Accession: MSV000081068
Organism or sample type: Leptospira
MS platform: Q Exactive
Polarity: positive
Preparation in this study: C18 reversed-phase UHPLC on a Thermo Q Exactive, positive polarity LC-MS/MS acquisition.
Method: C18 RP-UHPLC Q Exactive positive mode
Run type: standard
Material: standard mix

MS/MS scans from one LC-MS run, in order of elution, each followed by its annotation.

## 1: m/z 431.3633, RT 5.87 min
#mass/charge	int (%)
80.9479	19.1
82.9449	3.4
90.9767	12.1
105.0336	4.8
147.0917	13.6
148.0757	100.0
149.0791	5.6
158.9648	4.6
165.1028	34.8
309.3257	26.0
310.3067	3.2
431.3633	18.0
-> C27H47N2O2+; most likely C27H46N2O2 as [M+H]+. No structure assigned. (p = 0.94).
Peaks:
105.0336: C7H5O+
147.0917: C9H11N2+
148.0757: C9H10NO+
165.1028: C9H13N2O+
309.3257: C20H41N2+
431.3633: precursor
Ranked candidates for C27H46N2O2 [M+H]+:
CCCCCCCCCCCCCCCCCC(=O)NCCNC(=O)c1ccccc1 (in silico) (0.21)
not listed (0.79)

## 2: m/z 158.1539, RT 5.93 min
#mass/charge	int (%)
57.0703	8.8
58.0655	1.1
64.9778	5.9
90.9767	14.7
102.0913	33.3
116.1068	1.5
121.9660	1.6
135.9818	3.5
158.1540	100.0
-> C9H20NO+; most likely C9H19NO as [M+H]+. No structure assigned. (p = 0.96).
Peaks:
57.0703: C4H9+
102.0913: C5H12NO+
116.1068: C6H14NO+
158.1540: precursor
Ranked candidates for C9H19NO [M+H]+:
3-methyl-N-(2-methylpropyl)butanamide, CC(C)CNC(=O)CC(C)C (0.04)
N,N-dibutylformamide, CCCCN(C=O)CCCC (0.04)
N-(2-methylpropyl)pentanamide, CCCCC(=O)NCC(C)C (0.04)
not listed (0.88)

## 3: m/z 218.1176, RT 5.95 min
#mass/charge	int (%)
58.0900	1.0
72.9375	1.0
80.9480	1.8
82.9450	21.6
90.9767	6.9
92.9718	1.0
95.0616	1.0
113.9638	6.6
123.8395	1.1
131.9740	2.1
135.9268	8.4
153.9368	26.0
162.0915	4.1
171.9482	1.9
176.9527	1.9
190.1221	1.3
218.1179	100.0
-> Unknown.

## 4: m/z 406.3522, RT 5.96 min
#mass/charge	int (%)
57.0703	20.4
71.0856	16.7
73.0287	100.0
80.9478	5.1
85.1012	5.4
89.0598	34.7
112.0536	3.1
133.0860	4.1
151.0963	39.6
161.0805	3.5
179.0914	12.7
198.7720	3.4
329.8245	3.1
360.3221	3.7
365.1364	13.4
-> C22H48NO5+; most likely C22H44O5 as [M+NH4]+. No structure assigned. (p = 0.91).
Peaks:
57.0703: C4H9+
71.0856: C5H11+
73.0287: C3H5O2+
85.1012: C6H13+
151.0963: C6H15O4+
179.0914: C7H15O5+
Ranked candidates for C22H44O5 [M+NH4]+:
CCCCCCCCCCCCCCCOCCOCCOCCOC=O (in silico) (0.16)
not listed (0.84)

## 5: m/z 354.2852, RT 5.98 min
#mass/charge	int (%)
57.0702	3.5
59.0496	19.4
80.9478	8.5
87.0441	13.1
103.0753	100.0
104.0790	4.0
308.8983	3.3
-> C17H40NO6+; most likely C17H36O6 as [M+NH4]+. No structure assigned. (p = 0.92).
Peaks:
59.0496: C3H7O+
87.0441: C4H7O2+
103.0753: C5H11O2+
Ranked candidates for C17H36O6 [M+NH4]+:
CCCCOCCOCCOCOCCOCCOCCCC (0.24)
not listed (0.76)
